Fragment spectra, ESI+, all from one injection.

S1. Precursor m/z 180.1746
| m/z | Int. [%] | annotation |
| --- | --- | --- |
| 79.0547 | 6 | C6H7+ |
| 81.0705 | 8 | C6H9+ (C6H13N lost) |
| 82.0657 | 3 | C5H8N+ (C7H14 lost) |
| 83.0862 | 2 | C6H11+ (C6H11N lost) |
| 84.0812 | 2 | C5H10N+ (C7H12 lost) |
| 86.0971 | 1 | C5H12N+ (C7H10 lost) |
| 93.0704 | 8 | C7H9+ (C5H13N lost) |
| 95.0493 | 2 |  |
| 95.0859 | 7 | C7H11+ (C5H11N lost) |
| 96.0812 | 6 | C6H10N+ (C6H12 lost) |
| 97.1016 | 5 | C7H13+ (C5H9N lost) |
| 98.0968 | 4 | C6H12N+ (C6H10 lost) |
| 100.1127 | 2 | C6H14N+ (C6H8 lost) |
| 105.0341 | 5 |  |
| 106.0736 | 2 |  |
| 107.0858 | 8 | C8H11+ (C4H11N lost) |
| 109.1014 | 2 | C8H13+ (C4H9N lost) |
| 110.0966 | 5 | C7H12N+ (C5H10 lost) |
| 112.1127 | 2 | C7H14N+ (C5H8 lost) |
| 113.9641 | 4 |  |
| 119.0864 | 2 |  |
| 120.0808 | 2 |  |
| 121.0647 | 3 |  |
| 121.1013 | 7 | C9H13+ (C3H9N lost) |
| 122.1052 | 2 |  |
| 124.0394 | 5 |  |
| 124.1118 | 5 | C8H14N+ (C4H8 lost) |
| 134.0959 | 3 |  |
| 134.1047 | 4 |  |
| 135.0440 | 8 |  |
| 135.1165 | 3 | C10H15+ (C2H7N lost) |
| 138.1274 | 2 | C9H16N+ (C3H6 lost) |
| 162.0907 | 2 |  |
| 162.1359 | 4 |  |
| 163.1484 | 5 | C12H19+ (NH3 lost) |
| 180.1746 | 100 | precursor |
Result: Ion formula C12H22N+; adduct and structure open. Retention time: 7.3 min.

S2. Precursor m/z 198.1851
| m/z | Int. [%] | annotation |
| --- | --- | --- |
| 79.0547 | 13 | C6H7+ |
| 81.0706 | 33 | C6H9+ |
| 82.0738 | 9 |  |
| 83.0497 | 6 | C5H7O+ |
| 83.0861 | 72 | C6H11+ |
| 85.0653 | 8 | C5H9O+ |
| 86.0606 | 17 | C4H8NO+ |
| 91.0545 | 10 |  |
| 93.0705 | 27 | C7H9+ |
| 95.0862 | 40 | C7H11+ |
| 96.0892 | 15 |  |
| 97.0653 | 28 | C6H9O+ |
| 97.1017 | 52 | C7H13+ |
| 100.0761 | 26 | C5H10NO+ (C7H14 lost) |
| 107.0860 | 42 | C8H11+ (C4H13NO lost) |
| 109.1014 | 12 | C8H13+ (C4H11NO lost) |
| 110.1047 | 8 |  |
| 111.0809 | 20 | C7H11O+ (C5H13N lost) |
| 111.1171 | 8 | C8H15+ (C4H9NO lost) |
| 114.0917 | 21 | C6H12NO+ (C6H12 lost) |
| 121.1011 | 31 | C9H13+ (C3H11NO lost) |
| 122.0684 | 8 |  |
| 123.1170 | 13 | C9H15+ (C3H9NO lost) |
| 125.0964 | 14 | C8H13O+ (C4H11N lost) |
| 128.1071 | 13 | C7H14NO+ (C5H10 lost) |
| 135.1171 | 36 | C10H15+ (C2H9NO lost) |
| 137.0952 | 6 |  |
| 139.1115 | 10 | C9H15O+ (C3H9N lost) |
| 139.1485 | 7 | C10H19+ (C2H5NO lost) |
| 152.1436 | 22 |  |
| 153.1268 | 8 |  |
| 156.1748 | 7 |  |
| 162.1363 | 7 |  |
| 163.1482 | 100 | C12H19+ (H2O + NH3 lost) |
| 181.1586 | 49 | C12H21O+ (NH3 lost) |
| 198.1852 | 82 | precursor |
Result: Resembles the [M+H-H2O]+ spectrum of 3-hydroxylauric acid (CCCCCCCCCC(O)CC(=O)O, m/z 199.1693); the precursor differs by +HN -O. That gives C12H24NO+. Reads as O replaced by NH (such as acid to amide). Treat the relationship as a lead only. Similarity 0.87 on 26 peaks. Retention time: 7.3 min.

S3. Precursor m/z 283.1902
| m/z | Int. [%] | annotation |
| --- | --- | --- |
| 79.0547 | 10 | C6H7+ |
| 81.0705 | 38 | C6H9+ |
| 85.0654 | 8 | C5H9O+ |
| 91.0548 | 7 | C7H7+ |
| 93.0703 | 22 | C7H9+ |
| 95.0860 | 46 | C7H11+ |
| 97.0653 | 9 | C6H9O+ |
| 105.0703 | 9 | C8H9+ |
| 107.0858 | 19 | C8H11+ |
| 109.1016 | 21 | C8H13+ |
| 111.0808 | 11 | C7H11O+ |
| 119.0859 | 12 | C9H11+ |
| 121.0650 | 18 | C8H9O+ |
| 121.1015 | 22 | C9H13+ |
| 123.0807 | 12 | C8H11O+ |
| 125.0965 | 7 | C8H13O+ |
| 131.0857 | 9 | C10H11+ |
| 133.1012 | 10 | C10H13+ |
| 135.0805 | 17 | C9H11O+ |
| 135.1168 | 9 | C10H15+ |
| 137.0960 | 10 | C9H13O+ |
| 145.1013 | 18 | C11H13+ |
| 147.0804 | 10 | C10H11O+ |
| 149.0961 | 21 | C10H13O+ |
| 159.1166 | 14 |  |
| 161.0964 | 7 |  |
| 163.1118 | 14 | C11H15O+ |
| 173.1322 | 8 | C13H17+ |
| 201.1641 | 12 | C15H21+ (CH6O4 lost) |
| 211.1479 | 8 | C16H19+ (H8O4 lost) |
| 219.1745 | 22 | C15H23O+ (CH2O2 + H2O lost) |
| 229.1591 | 23 | C16H21O+ (3 H2O lost) |
| 237.1847 | 100 | C15H25O2+ (CH2O2 lost) |
| 247.1691 | 44 | C16H23O2+ (2 H2O lost) |
| 265.1798 | 61 | C16H25O3+ (H2O lost) |
| 283.1937 | 8 | precursor |
Result: Ion formula C16H27O4+; adduct and structure open. Retention time: 7.3 min.

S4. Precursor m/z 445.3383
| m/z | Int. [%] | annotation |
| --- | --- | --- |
| 79.0548 | 1 | C6H7+ |
| 81.0706 | 8 | C6H9+ |
| 83.0862 | 2 | C6H11+ |
| 85.0653 | 2 | C5H9O+ |
| 95.0860 | 12 | C7H11+ |
| 97.1016 | 2 | C7H13+ |
| 107.0859 | 2 | C8H11+ |
| 109.1016 | 5 | C8H13+ |
| 111.0804 | 1 | C7H11O+ |
| 112.0873 | 5 | C5H10N3+ |
| 113.0713 | 2 | C5H9N2O+ |
| 114.1027 | 3 | C5H12N3+ |
| 115.0867 | 5 | C5H11N2O+ |
| 116.0708 | 8 | C5H10NO2+ |
| 123.1171 | 3 | C9H15+ |
| 130.0976 | 4 | C5H12N3O+ |
| 157.1087 | 2 | C6H13N4O+ |
| 158.0924 | 14 | C6H12N3O2+ |
| 173.0182 | 3 |  |
| 175.1190 | 28 | C6H15N4O2+ |
| 204.0598 | 8 |  |
| 207.2113 | 2 | C15H27+ |
| 225.2214 | 2 | C15H29O+ |
| 235.2058 | 2 | C16H27O+ |
| 252.2325 | 2 | C16H30NO+ |
| 332.1086 | 5 |  |
| 344.2053 | 4 |  |
| 349.2849 | 2 |  |
| 350.2693 | 3 | C21H36NO3+ (CH9N3O2 lost) |
| 368.2808 | 3 | C21H38NO4+ (CH7N3O lost) |
| 392.2920 | 5 | C22H38N3O3+ (2 H2O + NH3 lost) |
| 409.3172 | 2 |  |
| 410.3020 | 5 | C22H40N3O4+ (H2O + NH3 lost) |
| 417.2581 | 2 |  |
| 427.3281 | 19 | C22H43N4O4+ (H2O lost) |
| 445.3383 | 100 | precursor |
Result: Likely formula C22H44N4O5 ([M+H]+, ion C22H45N4O5+). Class: Carboxylic acids and derivatives. Retention time: 7.3 min.

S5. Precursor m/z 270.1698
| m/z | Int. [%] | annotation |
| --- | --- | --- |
| 81.0705 | 59 | C6H9+ |
| 82.0740 | 21 |  |
| 88.0219 | 21 |  |
| 93.0703 | 38 | C7H9+ |
| 94.0734 | 16 |  |
| 95.0496 | 16 | C6H7O+ |
| 95.0859 | 50 | C7H11+ |
| 99.0446 | 15 | C5H7O2+ |
| 105.0338 | 100 | C7H5O+ |
| 105.0701 | 21 | C8H9+ |
| 107.0860 | 31 | C8H11+ |
| 108.0895 | 21 |  |
| 109.0650 | 22 | C7H9O+ |
| 109.1017 | 44 | C8H13+ |
| 110.1050 | 19 |  |
| 120.0812 | 22 |  |
| 121.1013 | 29 | C9H13+ |
| 122.1049 | 15 |  |
| 123.0806 | 19 | C8H11O+ |
| 135.1172 | 23 | C10H15+ |
| 136.1205 | 22 |  |
| 149.0597 | 76 |  |
| 150.1362 | 15 |  |
| 159.1171 | 20 | C12H15+ |
| 163.0752 | 15 |  |
| 178.1683 | 16 |  |
| 189.1278 | 22 | C13H17O+ (CH7NO3 lost) |
| 206.1987 | 18 |  |
| 207.1382 | 23 | C13H19O2+ (CH5NO2 lost) |
| 216.1819 | 18 |  |
| 224.1642 | 49 |  |
| 235.1327 | 30 | C14H19O3+ (H2O + NH3 lost) |
| 235.1697 | 34 |  |
| 252.1719 | 43 |  |
| 252.2038 | 27 |  |
| 253.1439 | 56 | C14H21O4+ (NH3 lost) |
Result: Ion formula C14H24NO4+; adduct and structure open. Retention time: 7.3 min.

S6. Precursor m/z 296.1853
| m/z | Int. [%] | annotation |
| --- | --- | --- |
| 79.0549 | 18 | C6H7+ |
| 81.0705 | 100 | C6H9+ |
| 107.0859 | 18 | C8H11+ |
| 109.0651 | 68 | C7H9O+ |
| 109.1014 | 4 | C8H13+ |
| 111.0444 | 3 |  |
| 125.0963 | 6 | C8H13O+ |
| 126.0915 | 12 | C7H12NO+ |
| 135.0806 | 4 | C9H11O+ |
| 152.1070 | 8 | C9H14NO+ |
| 153.0913 | 7 | C9H13O2+ |
| 170.1175 | 26 | C9H16NO2+ |
| 188.1282 | 23 | C9H18NO3+ |
| 233.1536 | 3 |  |
| 261.1494 | 5 | C16H21O3+ (H2O + NH3 lost) |
| 278.1748 | 9 |  |
| 279.1587 | 5 |  |
| 296.1843 | 30 | precursor |
Result: Ion formula C16H26NO4+; adduct and structure open. Retention time: 7.3 min.

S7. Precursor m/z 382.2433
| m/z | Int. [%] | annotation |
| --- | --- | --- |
| 101.0601 | 15 | C5H9O2+ |
| 103.0758 | 78 | C5H11O2+ |
| 115.0756 | 5 | C6H11O2+ |
| 117.0913 | 100 | C6H13O2+ |
| 129.0549 | 12 | C6H9O3+ |
| 159.1167 | 4 |  |
| 161.1171 | 11 | C8H17O3+ |
| 165.0916 | 4 |  |
| 187.0965 | 38 | C9H15O4+ |
| 289.1647 | 3 |  |
| 301.1793 | 8 |  |
| 311.1652 | 3 |  |
| 319.1897 | 4 |  |
| 329.1755 | 6 |  |
| 347.1861 | 10 |  |
| 365.1971 | 5 |  |
Result: Likely formula C17H32O8 ([M+NH4]+, ion C17H36NO8+). Retention time: 7.4 min.

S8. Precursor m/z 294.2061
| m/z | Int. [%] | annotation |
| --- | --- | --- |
| 79.0549 | 14 | C6H7+ |
| 81.0705 | 94 | C6H9+ |
| 95.0861 | 3 |  |
| 99.0809 | 5 | C6H11O+ |
| 107.0861 | 3 |  |
| 109.0652 | 38 | C7H9O+ |
| 109.1016 | 16 | C8H13+ |
| 112.0760 | 6 | C6H10NO+ |
| 126.0916 | 8 | C7H12NO+ |
| 126.1280 | 3 |  |
| 137.0964 | 7 | C9H13O+ |
| 154.1227 | 18 | C9H16NO+ |
| 168.1386 | 7 | C10H18NO+ |
| 169.1217 | 4 |  |
| 186.1490 | 25 | C10H20NO2+ |
| 231.1381 | 5 | C15H19O2+ (C2H9NO lost) |
| 259.1339 | 3 |  |
| 276.1987 | 3 |  |
| 277.1434 | 6 |  |
| 294.2077 | 100 | precursor |
Result: Ion formula C17H28NO3+; adduct and structure open. Retention time: 7.4 min.

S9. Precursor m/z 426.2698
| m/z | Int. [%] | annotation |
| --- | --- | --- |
| 81.0707 | 3 |  |
| 101.0603 | 5 | C5H9O2+ |
| 103.0757 | 100 | C5H11O2+ |
| 107.0860 | 4 |  |
| 117.0912 | 45 | C6H13O2+ |
| 121.0862 | 6 | C5H13O3+ |
| 123.0807 | 3 |  |
| 147.1017 | 12 | C7H15O3+ |
| 161.1174 | 16 | C8H17O3+ |
| 187.0961 | 8 | C9H15O4+ |
| 289.1655 | 5 |  |
Result: Likely formula C19H36O9 ([M+NH4]+, ion C19H40NO9+). Retention time: 7.4 min.

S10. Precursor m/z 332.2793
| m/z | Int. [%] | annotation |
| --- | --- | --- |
| 79.0550 | 7 | C6H7+ |
| 81.0705 | 21 | C6H9+ |
| 83.0862 | 7 | C6H11+ |
| 91.0549 | 7 | C7H7+ |
| 93.0704 | 12 | C7H9+ |
| 95.0860 | 24 | C7H11+ |
| 97.0653 | 6 | C6H9O+ |
| 105.0703 | 7 | C8H9+ |
| 107.0859 | 17 | C8H11+ |
| 109.1014 | 32 | C8H13+ |
| 113.0602 | 7 | C6H9O2+ |
| 119.0859 | 9 | C9H11+ |
| 121.1015 | 16 | C9H13+ |
| 123.1169 | 14 | C9H15+ |
| 125.0963 | 6 | C8H13O+ |
| 133.1014 | 9 | C10H13+ |
| 135.1172 | 16 | C10H15+ |
| 145.1012 | 10 | C11H13+ |
| 147.1171 | 6 | C11H15+ |
| 149.0963 | 6 | C10H13O+ |
| 149.1326 | 11 | C11H17+ |
| 159.1166 | 14 | C12H15+ |
| 163.1121 | 10 | C11H15O+ |
| 164.1071 | 44 | C10H14NO+ |
| 173.1330 | 6 | C13H17+ |
| 177.1638 | 23 | C13H21+ |
| 205.1960 | 18 | C15H25+ |
| 215.1798 | 40 | C16H23+ |
| 223.2061 | 10 | C15H27O+ |
| 233.1906 | 35 | C16H25O+ (C2H13NO3 lost) |
| 251.2006 | 100 | C16H27O2+ (C2H11NO2 lost) |
| 265.1448 | 7 |  |
| 269.2115 | 16 | C16H29O3+ (C2H9NO lost) |
| 287.2219 | 11 | C16H31O4+ (C2H7N lost) |
| 304.1554 | 17 |  |
| 314.1801 | 8 |  |
Result: Ion formula C18H38NO4+; adduct and structure open. Retention time: 7.4 min.

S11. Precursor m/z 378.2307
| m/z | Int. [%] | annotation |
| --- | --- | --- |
| 79.0549 | 6 | C6H7+ |
| 81.0705 | 88 | C6H9+ |
| 83.0861 | 17 | C6H11+ |
| 85.0653 | 11 | C5H9O+ |
| 85.1019 | 8 | C6H13+ |
| 93.0704 | 5 | C7H9+ |
| 95.0860 | 100 | C7H11+ |
| 97.1017 | 13 | C7H13+ |
| 105.0704 | 5 | C8H9+ |
| 107.0861 | 7 | C8H11+ |
| 108.0116 | 4 | C2H6NO2S+ |
| 109.1015 | 59 | C8H13+ |
| 111.0807 | 4 | C7H11O+ |
| 111.1172 | 11 | C8H15+ |
| 119.0860 | 6 | C9H11+ |
| 121.1015 | 5 | C9H13+ |
| 123.1171 | 24 | C9H15+ |
| 126.0221 | 92 | C2H8NO3S+ |
| 133.1010 | 4 |  |
| 137.1326 | 17 | C10H17+ |
| 144.0654 | 9 | C6H10NO3+ |
| 147.1169 | 4 |  |
| 151.1479 | 10 | C11H19+ |
| 155.1431 | 10 | C10H19O+ |
| 169.1590 | 4 |  |
| 207.2107 | 24 | C15H27+ |
| 217.1953 | 11 | C16H25+ |
| 225.2211 | 36 | C15H29O+ |
| 235.2052 | 13 |  |
| 315.1601 | 4 |  |
| 315.1960 | 4 |  |
| 343.1913 | 4 |  |
| 360.2193 | 27 |  |
| 361.1643 | 9 |  |
| 361.2020 | 5 |  |
| 378.2320 | 17 | precursor |
Result: Likely formula C18H35NO5S ([M+H]+, ion C18H36NO5S+). Class: Fatty Acyls. Retention time: 7.4 min.

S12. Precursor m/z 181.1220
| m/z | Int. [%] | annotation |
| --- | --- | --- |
| 79.0548 | 2 | C6H7+ |
| 81.0705 | 3 | C6H9+ |
| 83.0499 | 1 |  |
| 88.9528 | 1 |  |
| 91.0545 | 1 | C7H7+ (C4H10O2 lost) |
| 93.0704 | 7 | C7H9+ (C4H8O2 lost) |
| 95.0496 | 1 | C6H7O+ (C5H10O lost) |
| 95.0860 | 8 | C7H11+ (C4H6O2 lost) |
| 97.0651 | 1 | C6H9O+ (C5H8O lost) |
| 98.8979 | 1 |  |
| 105.0706 | 1 |  |
| 107.0859 | 14 | C8H11+ (C3H6O2 lost) |
| 109.1017 | 2 | C8H13+ (C3H4O2 lost) |
| 111.0444 | 1 | C6H7O2+ (C5H10 lost) |
| 111.9687 | 15 |  |
| 119.0859 | 2 | C9H11+ (C2H6O2 lost) |
| 121.0649 | 2 | C8H9O+ (C3H8O lost) |
| 121.1014 | 12 | C9H13+ (C2H4O2 lost) |
| 123.0806 | 3 | C8H11O+ (C3H6O lost) |
| 125.0600 | 3 | C7H9O2+ (C4H8 lost) |
| 129.9790 | 4 |  |
| 135.0813 | 2 | C9H11O+ (C2H6O lost) |
| 135.1169 | 27 | C10H15+ (CH2O2 lost) |
| 139.0388 | 1 |  |
| 139.0754 | 5 | C8H11O2+ (C3H6 lost) |
| 139.9240 | 3 |  |
| 139.9631 | 2 |  |
| 145.1012 | 7 | C11H13+ (2 H2O lost) |
| 153.1273 | 1 | C10H17O+ (CO lost) |
| 157.9348 | 2 |  |
| 157.9737 | 2 |  |
| 163.1117 | 21 | C11H15O+ (H2O lost) |
| 166.0772 | 1 |  |
| 181.1223 | 100 | precursor |
Result: Ion formula C11H17O2+; adduct and structure open. Retention time: 7.7 min.
Ranked candidates for C11H16O2 [M+H]+: Dihydroactinidiolide, CC1(C)CCCC2(C)OC(=O)C=C12 (0.34); none of these (0.66)

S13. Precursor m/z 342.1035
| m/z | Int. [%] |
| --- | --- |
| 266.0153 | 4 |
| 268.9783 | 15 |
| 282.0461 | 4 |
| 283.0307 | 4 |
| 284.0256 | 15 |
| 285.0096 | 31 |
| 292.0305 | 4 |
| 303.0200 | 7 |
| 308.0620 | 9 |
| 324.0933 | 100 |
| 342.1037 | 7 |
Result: Unknown. Retention time: 7.7 min.

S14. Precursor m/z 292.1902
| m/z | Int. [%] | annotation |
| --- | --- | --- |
| 79.0548 | 4 | C6H7+ |
| 81.0705 | 21 | C6H9+ |
| 95.0860 | 7 | C7H11+ |
| 103.0757 | 4 | C5H11O2+ |
| 107.0859 | 10 | C8H11+ |
| 109.0651 | 8 | C7H9O+ |
| 109.1015 | 12 | C8H13+ |
| 153.0910 | 3 |  |
| 184.1332 | 6 | C10H18NO2+ |
| 199.1329 | 100 | C11H19O3+ (C6H7N lost) |
| 248.0733 | 4 |  |
| 292.1906 | 24 | precursor |
Result: Ion formula C17H26NO3+; adduct and structure open. Retention time: 7.7 min.

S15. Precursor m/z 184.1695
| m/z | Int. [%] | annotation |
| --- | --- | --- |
| 86.0970 | 1 | C5H12N+ (C6H10O lost) |
| 100.1125 | 2 | C6H14N+ (C5H8O lost) |
| 110.0968 | 7 | C7H12N+ (C4H10O lost) |
| 112.1124 | 21 | C7H14N+ (C4H8O lost) |
| 113.9640 | 1 |  |
| 114.9662 | 1 |  |
| 124.1123 | 2 | C8H14N+ (C3H8O lost) |
| 128.1071 | 10 | C7H14NO+ (C4H8 lost) |
| 142.1227 | 1 |  |
| 166.1591 | 3 | C11H20N+ (H2O lost) |
| 184.1696 | 100 | precursor |
Result: Ion formula C11H22NO+; adduct and structure open. Retention time: 7.8 min.

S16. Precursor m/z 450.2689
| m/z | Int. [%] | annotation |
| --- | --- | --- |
| 79.0551 | 4 |  |
| 81.0707 | 6 | C6H9+ |
| 83.0863 | 7 | C6H11+ |
| 93.0706 | 5 | C7H9+ |
| 97.1017 | 35 | C7H13+ |
| 98.0605 | 11 |  |
| 105.0703 | 5 | C8H9+ |
| 107.0859 | 12 | C8H11+ |
| 109.1020 | 4 |  |
| 119.0860 | 5 | C9H11+ |
| 125.0963 | 50 | C8H13O+ |
| 131.0860 | 5 | C10H11+ |
| 133.1015 | 3 |  |
| 135.0809 | 6 | C9H11O+ |
| 143.1066 | 4 | C8H15O2+ |
| 144.0656 | 29 |  |
| 145.1017 | 6 | C11H13+ |
| 153.0913 | 7 | C9H13O2+ |
| 171.1019 | 20 | C9H15O3+ |
| 173.1326 | 6 | C13H17+ |
| 189.1122 | 47 | C9H17O4+ |
| 227.1277 | 83 | C12H19O4+ |
| 245.1383 | 100 | C12H21O5+ |
| 246.1007 | 6 |  |
| 259.9573 | 6 |  |
| 397.2228 | 18 | C21H33O7+ (2 H2O + NH3 lost) |
| 415.2337 | 37 | C21H35O8+ (H2O + NH3 lost) |
Result: Ion formula C21H40NO9+; adduct and structure open. Retention time: 7.8 min.

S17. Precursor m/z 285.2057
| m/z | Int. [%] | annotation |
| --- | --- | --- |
| 79.0548 | 9 | C6H7+ |
| 81.0705 | 63 | C6H9+ |
| 83.0861 | 10 | C6H11+ |
| 85.0654 | 9 | C5H9O+ |
| 93.0704 | 21 | C7H9+ |
| 95.0861 | 40 | C7H11+ |
| 105.0701 | 16 | C8H9+ |
| 107.0859 | 27 | C8H11+ |
| 109.1016 | 27 | C8H13+ |
| 111.0805 | 11 | C7H11O+ |
| 119.0860 | 22 | C9H11+ |
| 121.0653 | 14 |  |
| 121.1014 | 24 | C9H13+ |
| 123.0807 | 11 | C8H11O+ |
| 123.1171 | 61 | C9H15+ |
| 125.0962 | 10 | C8H13O+ |
| 133.1013 | 27 | C10H13+ |
| 135.1171 | 20 | C10H15+ |
| 137.0959 | 10 | C9H13O+ |
| 145.1013 | 17 | C11H13+ |
| 147.0808 | 9 |  |
| 147.1167 | 18 | C11H15+ |
| 151.1116 | 11 | C10H15O+ |
| 159.1168 | 12 |  |
| 161.1323 | 15 |  |
| 163.1119 | 53 |  |
| 171.1168 | 10 | C13H15+ |
| 175.1486 | 9 |  |
| 179.1433 | 13 |  |
| 187.1332 | 15 |  |
| 203.1793 | 17 | C15H23+ (CH6O4 lost) |
| 213.1644 | 10 | C16H21+ (H8O4 lost) |
| 221.1900 | 20 |  |
| 231.1747 | 16 | C16H23O+ (3 H2O lost) |
| 249.1849 | 100 | C16H25O2+ (2 H2O lost) |
| 267.1953 | 37 |  |
Result: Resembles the [M+H-H2O]+ spectrum of FA 18:2;O3 (m/z 311.2217); the precursor differs by -C2H2. That gives C16H29O4+. The formula is firmer than the structure. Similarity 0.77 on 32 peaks. Retention time: 7.8 min.

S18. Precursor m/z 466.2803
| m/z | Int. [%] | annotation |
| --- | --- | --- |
| 84.0450 | 12 | C4H6NO+ |
| 91.0551 | 3 |  |
| 93.0706 | 3 |  |
| 95.0861 | 6 | C7H11+ |
| 99.0448 | 3 |  |
| 102.0554 | 15 | C4H8NO2+ |
| 107.0859 | 6 | C8H11+ |
| 119.0859 | 6 | C9H11+ |
| 121.1018 | 4 |  |
| 124.0755 | 11 | C7H10NO+ |
| 125.0601 | 4 | C7H9O2+ |
| 128.0705 | 4 |  |
| 133.1017 | 4 |  |
| 135.0803 | 4 |  |
| 142.0862 | 14 | C7H12NO2+ |
| 145.1009 | 5 | C11H13+ |
| 146.0816 | 9 | C6H12NO3+ |
| 147.1169 | 4 |  |
| 175.1116 | 4 |  |
| 222.1497 | 7 | C13H20NO2+ |
| 234.1479 | 14 |  |
| 240.1504 | 7 |  |
| 385.2389 | 4 |  |
| 413.1923 | 3 |  |
| 431.1993 | 4 |  |
| 431.2497 | 4 |  |
| 448.2694 | 100 | C25H38NO6+ (H2O lost) |
| 466.2804 | 77 | precursor |
Result: Ion formula C25H40NO7+; adduct and structure open. Retention time: 7.8 min.

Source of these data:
Source given for the study: environmental samples
Acquired on: Q Exactive
Study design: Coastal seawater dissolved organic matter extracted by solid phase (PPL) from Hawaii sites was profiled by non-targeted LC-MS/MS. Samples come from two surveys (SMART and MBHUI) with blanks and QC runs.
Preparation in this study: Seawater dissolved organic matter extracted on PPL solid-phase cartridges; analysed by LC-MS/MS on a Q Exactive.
Setting: coastal survey (MBHUI)
Material: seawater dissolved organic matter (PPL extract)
Extract: PPL solid phase extraction
Study: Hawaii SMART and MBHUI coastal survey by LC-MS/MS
Keywords: DOM, Hawaii, Non-targeted LC-MS/MS
